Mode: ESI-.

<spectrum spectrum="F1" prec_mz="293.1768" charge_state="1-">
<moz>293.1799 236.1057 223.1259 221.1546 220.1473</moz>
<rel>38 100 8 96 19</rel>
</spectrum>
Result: Likely formula C17H26O4 ([M-H]-, ion C17H25O4-). Estimated probability 0.99. tR 1010 s. Collision energy 25.
Chance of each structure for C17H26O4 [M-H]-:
  CC(C)(C)C1=CC(O)(CCC(=O)O)C=C(C(C)(C)C)C1=O (0.19)
  CCOC(=O)C1=CC(O)(C(C)(C)C)C(=O)C(C(C)(C)C)=C1 (0.04)
  (3,5-ditert-butyl-4-hydroxyphenyl) 3-hydroxypropanoate, CC(C)(C)c1cc(OC(=O)CCO)cc(C(C)(C)C)c1O (0.04)
  not listed (0.73)

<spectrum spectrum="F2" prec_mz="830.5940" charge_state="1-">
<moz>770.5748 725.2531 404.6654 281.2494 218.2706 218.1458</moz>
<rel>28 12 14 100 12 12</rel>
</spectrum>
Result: Peaks explained: 770.5748 C43H81NO8P-, 281.2494 C18H33O2-. Lipid: PC 18:1_18:1 (C44H84NO8P, [M+HCOO]-). tR 990 s. Collision energy 25.

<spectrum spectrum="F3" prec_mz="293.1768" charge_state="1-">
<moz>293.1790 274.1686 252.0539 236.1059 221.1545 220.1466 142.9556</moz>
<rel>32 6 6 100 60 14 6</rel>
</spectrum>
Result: Likely formula C17H26O4 ([M-H]-, ion C17H25O4-). Estimated probability 0.98. tR 994 s. Collision energy 25.
Chance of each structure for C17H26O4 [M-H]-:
  CC(C)(C)C1=CC(O)(CCC(=O)O)C=C(C(C)(C)C)C1=O (0.18)
  CCOC(=O)C1=CC(O)(C(C)(C)C)C(=O)C(C(C)(C)C)=C1 (0.04)
  (3,5-ditert-butyl-4-hydroxyphenyl) 3-hydroxypropanoate, CC(C)(C)c1cc(OC(=O)CCO)cc(C(C)(C)C)c1O (0.04)
  not listed (0.74)

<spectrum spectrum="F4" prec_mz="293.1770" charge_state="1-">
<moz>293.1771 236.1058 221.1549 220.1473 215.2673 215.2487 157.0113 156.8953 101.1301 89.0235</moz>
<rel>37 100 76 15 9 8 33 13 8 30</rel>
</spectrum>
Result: Likely formula C17H26O4 ([M-H]-, ion C17H25O4-). Estimated probability 0.97. tR 949 s. Collision energy 25.

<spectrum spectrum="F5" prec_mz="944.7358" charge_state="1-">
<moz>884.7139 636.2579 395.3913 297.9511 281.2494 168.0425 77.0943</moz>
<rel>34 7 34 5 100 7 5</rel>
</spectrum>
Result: Peaks explained: 884.7139 C51H99NO8P-, 395.3913 C26H51O2-, 281.2494 C18H33O2-. Lipid: PC 18:1_26:0 (C52H102NO8P, [M+HCOO]-). tR 952 s. Collision energy 25.

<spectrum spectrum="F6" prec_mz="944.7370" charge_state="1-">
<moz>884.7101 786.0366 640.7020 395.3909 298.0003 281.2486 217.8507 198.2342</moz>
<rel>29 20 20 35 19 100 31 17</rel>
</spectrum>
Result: Lipid: PC 18:1_26:0 (C52H102NO8P, [M+HCOO]-). tR 961 s. Collision energy 25.

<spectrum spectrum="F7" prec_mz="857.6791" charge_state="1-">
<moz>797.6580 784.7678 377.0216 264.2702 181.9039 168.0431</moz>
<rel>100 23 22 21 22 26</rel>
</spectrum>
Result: Assigned ions: 797.6580 C46H90N2O6P-, 264.2702 C18H34N-, 168.0431 C4H11NO4P-. Fragments are those of a sphingomyelin. Mass fits SM 42:2;O2, C47H93N2O6P, as [M+HCOO]-. Sum composition; the individual chains are not resolved. tR 1015 s. Collision energy 25.

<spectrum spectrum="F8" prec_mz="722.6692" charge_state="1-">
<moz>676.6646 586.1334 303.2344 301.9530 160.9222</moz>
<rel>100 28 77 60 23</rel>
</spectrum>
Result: Ion formula C45H88NO5-; adduct and structure open. Likely class: Sphingolipids. Estimated probability 0.98. tR 961 s. Collision energy 25.

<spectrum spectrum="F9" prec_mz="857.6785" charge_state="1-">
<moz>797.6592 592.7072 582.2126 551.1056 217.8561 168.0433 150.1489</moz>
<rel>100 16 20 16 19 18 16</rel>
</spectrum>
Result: Level 3: SM 42:2;O2 | C47H93N2O6P | [M+HCOO]-. Only the total of carbons and double bonds is known. tR 968 s. Collision energy 25.

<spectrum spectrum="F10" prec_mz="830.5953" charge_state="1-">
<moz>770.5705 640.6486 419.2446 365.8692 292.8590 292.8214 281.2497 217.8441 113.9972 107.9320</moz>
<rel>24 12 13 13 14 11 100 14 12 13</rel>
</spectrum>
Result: Lipid: PC 18:1_18:1 (C44H84NO8P, [M+HCOO]-). tR 1035 s. Collision energy 25.

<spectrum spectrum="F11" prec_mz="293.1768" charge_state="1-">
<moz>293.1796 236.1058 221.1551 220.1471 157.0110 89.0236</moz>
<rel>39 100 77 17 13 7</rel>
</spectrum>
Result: Likely formula C17H26O4 ([M-H]-, ion C17H25O4-). Estimated probability 0.98. tR 956 s. Collision energy 25.
Chance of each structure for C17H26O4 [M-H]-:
  CC(C)(C)C1=CC(O)(CCC(=O)O)C=C(C(C)(C)C)C1=O (0.18)
  CCOC(=O)C1=CC(O)(C(C)(C)C)C(=O)C(C(C)(C)C)=C1 (0.04)
  (3,5-ditert-butyl-4-hydroxyphenyl) 3-hydroxypropanoate, CC(C)(C)c1cc(OC(=O)CCO)cc(C(C)(C)C)c1O (0.04)
  not listed (0.74)

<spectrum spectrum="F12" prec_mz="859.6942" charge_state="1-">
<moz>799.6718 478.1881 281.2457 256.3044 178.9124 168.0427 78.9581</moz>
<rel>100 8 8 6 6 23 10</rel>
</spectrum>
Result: Assigned ions: 799.6718 C46H92N2O6P-, 168.0427 C4H11NO4P-. SM 42:1;O2, C47H95N2O6P, [M+HCOO]-; sphingomyelin by its class-specific fragments. tR 947 s. Collision energy 25.

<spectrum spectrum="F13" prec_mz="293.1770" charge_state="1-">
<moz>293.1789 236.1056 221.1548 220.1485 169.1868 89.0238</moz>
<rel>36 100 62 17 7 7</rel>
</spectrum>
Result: Likely formula C17H26O4 ([M-H]-, ion C17H25O4-). Estimated probability 0.98. tR 1025 s. Collision energy 25.
Chance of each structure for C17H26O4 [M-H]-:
  CC(C)(C)C1=CC(O)(CCC(=O)O)C=C(C(C)(C)C)C1=O (0.18)
  CCOC(=O)C1=CC(O)(C(C)(C)C)C(=O)C(C(C)(C)C)=C1 (0.04)
  (3,5-ditert-butyl-4-hydroxyphenyl) 3-hydroxypropanoate, CC(C)(C)c1cc(OC(=O)CCO)cc(C(C)(C)C)c1O (0.04)
  not listed (0.74)

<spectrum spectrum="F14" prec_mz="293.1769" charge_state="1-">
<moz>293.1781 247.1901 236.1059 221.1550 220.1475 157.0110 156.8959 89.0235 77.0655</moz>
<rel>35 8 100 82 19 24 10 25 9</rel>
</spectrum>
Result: Likely formula C17H26O4 ([M-H]-, ion C17H25O4-). Estimated probability 0.97. tR 941 s. Collision energy 25.

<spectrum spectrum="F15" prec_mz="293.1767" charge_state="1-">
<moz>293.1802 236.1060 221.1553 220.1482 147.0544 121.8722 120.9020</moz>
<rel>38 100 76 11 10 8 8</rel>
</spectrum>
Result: Ion formula C17H25O4-; adduct and structure open. Estimated probability 1.00. tR 986 s. Collision energy 25.

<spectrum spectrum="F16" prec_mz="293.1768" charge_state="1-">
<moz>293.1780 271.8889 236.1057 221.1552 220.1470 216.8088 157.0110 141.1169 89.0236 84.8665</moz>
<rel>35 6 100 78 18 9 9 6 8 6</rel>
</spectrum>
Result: Likely formula C17H26O4 ([M-H]-, ion C17H25O4-). Estimated probability 0.96. tR 971 s. Collision energy 25.
Chance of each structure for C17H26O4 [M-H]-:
  CC(C)(C)C1=CC(O)(CCC(=O)O)C=C(C(C)(C)C)C1=O (0.18)
  CCOC(=O)C1=CC(O)(C(C)(C)C)C(=O)C(C(C)(C)C)=C1 (0.04)
  (3,5-ditert-butyl-4-hydroxyphenyl) 3-hydroxypropanoate, CC(C)(C)c1cc(OC(=O)CCO)cc(C(C)(C)C)c1O (0.04)
  not listed (0.74)

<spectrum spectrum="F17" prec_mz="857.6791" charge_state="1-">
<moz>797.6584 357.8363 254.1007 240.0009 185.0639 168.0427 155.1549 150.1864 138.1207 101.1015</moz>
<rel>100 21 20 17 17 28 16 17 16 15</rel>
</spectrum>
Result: Fragments: 797.6584 C46H90N2O6P-, 168.0427 C4H11NO4P-, 155.1549 C9H19N2-. Fragments are those of a sphingomyelin. Mass fits SM 42:2;O2, C47H93N2O6P, as [M+HCOO]-. tR 1022 s. Collision energy 25.

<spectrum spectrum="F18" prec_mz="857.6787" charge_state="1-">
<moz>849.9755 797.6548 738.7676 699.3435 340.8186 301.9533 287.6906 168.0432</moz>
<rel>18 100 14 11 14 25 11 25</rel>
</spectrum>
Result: Lipid: SM 42:2;O2 (C47H93N2O6P, [M+HCOO]-). tR 944 s. Collision energy 25.

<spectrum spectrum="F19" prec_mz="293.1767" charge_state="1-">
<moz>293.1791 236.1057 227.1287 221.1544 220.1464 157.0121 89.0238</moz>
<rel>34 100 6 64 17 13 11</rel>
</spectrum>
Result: Main product ions: 227.1287 C12H19O4-, 221.1544 C14H21O2-, 89.0238 C3H5O3-. Likely formula C17H26O4 ([M-H]-, ion C17H25O4-). Estimated probability 0.97. tR 1017 s. Collision energy 25.

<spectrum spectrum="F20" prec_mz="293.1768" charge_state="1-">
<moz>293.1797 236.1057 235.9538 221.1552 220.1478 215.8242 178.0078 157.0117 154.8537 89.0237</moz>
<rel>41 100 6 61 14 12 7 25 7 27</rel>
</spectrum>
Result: Likely formula C17H26O4 ([M-H]-, ion C17H25O4-). Estimated probability 0.96. tR 1033 s. Collision energy 25.

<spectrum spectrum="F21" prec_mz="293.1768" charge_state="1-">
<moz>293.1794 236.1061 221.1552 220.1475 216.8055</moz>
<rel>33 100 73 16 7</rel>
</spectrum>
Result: Likely formula C17H26O4 ([M-H]-, ion C17H25O4-). Estimated probability 0.99. tR 979 s. Collision energy 25.
Chance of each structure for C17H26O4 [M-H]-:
  CC(C)(C)C1=CC(O)(CCC(=O)O)C=C(C(C)(C)C)C1=O (0.19)
  CCOC(=O)C1=CC(O)(C(C)(C)C)C(=O)C(C(C)(C)C)=C1 (0.04)
  (3,5-ditert-butyl-4-hydroxyphenyl) 3-hydroxypropanoate, CC(C)(C)c1cc(OC(=O)CCO)cc(C(C)(C)C)c1O (0.04)
  not listed (0.73)

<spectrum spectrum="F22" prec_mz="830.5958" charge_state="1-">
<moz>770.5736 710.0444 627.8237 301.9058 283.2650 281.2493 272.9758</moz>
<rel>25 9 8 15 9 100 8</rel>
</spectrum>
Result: Fragments are those of a phosphatidylcholine. Mass fits PC 18:1_18:1, C44H84NO8P, as [M+HCOO]-. tR 946 s. Collision energy 25.

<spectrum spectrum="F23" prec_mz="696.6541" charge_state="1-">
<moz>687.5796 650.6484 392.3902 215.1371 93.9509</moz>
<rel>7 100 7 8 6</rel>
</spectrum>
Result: Ion formula C43H86NO5-; adduct and structure open. Likely class: Sphingolipids. Estimated probability 0.99. tR 941 s. Collision energy 25.

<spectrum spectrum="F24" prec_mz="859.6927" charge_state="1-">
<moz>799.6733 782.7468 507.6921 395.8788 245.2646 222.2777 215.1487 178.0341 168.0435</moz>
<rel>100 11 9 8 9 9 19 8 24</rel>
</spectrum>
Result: Level 3: SM 42:1;O2 | C47H95N2O6P | [M+HCOO]-. Sum composition; the individual chains are not resolved. tR 967 s. Collision energy 25.

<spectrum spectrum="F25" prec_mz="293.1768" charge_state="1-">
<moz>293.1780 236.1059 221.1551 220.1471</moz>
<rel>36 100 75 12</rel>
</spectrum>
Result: Likely formula C17H26O4 ([M-H]-, ion C17H25O4-). Estimated probability 0.99. tR 964 s. Collision energy 25.
Chance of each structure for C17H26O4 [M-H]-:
  CC(C)(C)C1=CC(O)(CCC(=O)O)C=C(C(C)(C)C)C1=O (0.19)
  CCOC(=O)C1=CC(O)(C(C)(C)C)C(=O)C(C(C)(C)C)=C1 (0.04)
  (3,5-ditert-butyl-4-hydroxyphenyl) 3-hydroxypropanoate, CC(C)(C)c1cc(OC(=O)CCO)cc(C(C)(C)C)c1O (0.04)
  not listed (0.73)

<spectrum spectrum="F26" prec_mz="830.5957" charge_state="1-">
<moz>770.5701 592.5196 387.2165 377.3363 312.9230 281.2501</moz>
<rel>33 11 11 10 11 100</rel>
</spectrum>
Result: phosphatidylcholine; PC 18:1_18:1; C44H84NO8P; [M+HCOO]-. tR 1027 s. Collision energy 25.

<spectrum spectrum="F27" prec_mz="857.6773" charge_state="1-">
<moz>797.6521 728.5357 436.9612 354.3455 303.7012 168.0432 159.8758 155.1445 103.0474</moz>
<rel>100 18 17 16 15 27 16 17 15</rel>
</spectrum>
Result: Level 3: SM 42:2;O2 | C47H93N2O6P | [M+HCOO]-. Only the total of carbons and double bonds is known. tR 975 s. Collision energy 25.

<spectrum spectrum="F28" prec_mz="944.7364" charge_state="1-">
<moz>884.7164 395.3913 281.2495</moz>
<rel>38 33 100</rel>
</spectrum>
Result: phosphatidylcholine; PC 18:1_26:0; C52H102NO8P; [M+HCOO]-. tR 945 s. Collision energy 25.

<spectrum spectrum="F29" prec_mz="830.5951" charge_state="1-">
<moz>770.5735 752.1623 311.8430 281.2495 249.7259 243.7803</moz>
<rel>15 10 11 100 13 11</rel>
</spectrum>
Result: Head-group and chain ions give phosphatidylcholine: PC 18:1_18:1, C44H84NO8P, [M+HCOO]-. tR 1020 s. Collision energy 25.

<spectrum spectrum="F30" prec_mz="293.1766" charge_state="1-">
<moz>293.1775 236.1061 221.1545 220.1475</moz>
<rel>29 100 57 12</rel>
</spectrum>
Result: Likely formula C17H26O4 ([M-H]-, ion C17H25O4-). Estimated probability 0.99. tR 1002 s. Collision energy 25.
Chance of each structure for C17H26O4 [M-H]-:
  CC(C)(C)C1=CC(O)(CCC(=O)O)C=C(C(C)(C)C)C1=O (0.19)
  CCOC(=O)C1=CC(O)(C(C)(C)C)C(=O)C(C(C)(C)C)=C1 (0.04)
  (3,5-ditert-butyl-4-hydroxyphenyl) 3-hydroxypropanoate, CC(C)(C)c1cc(OC(=O)CCO)cc(C(C)(C)C)c1O (0.04)
  not listed (0.73)

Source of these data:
Organism: Homo sapiens
Acquired on: ABI Sciex 6600 TripleTOF
Material: Cultured cells
Strain: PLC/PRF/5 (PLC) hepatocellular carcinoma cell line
Genotype: wild type
This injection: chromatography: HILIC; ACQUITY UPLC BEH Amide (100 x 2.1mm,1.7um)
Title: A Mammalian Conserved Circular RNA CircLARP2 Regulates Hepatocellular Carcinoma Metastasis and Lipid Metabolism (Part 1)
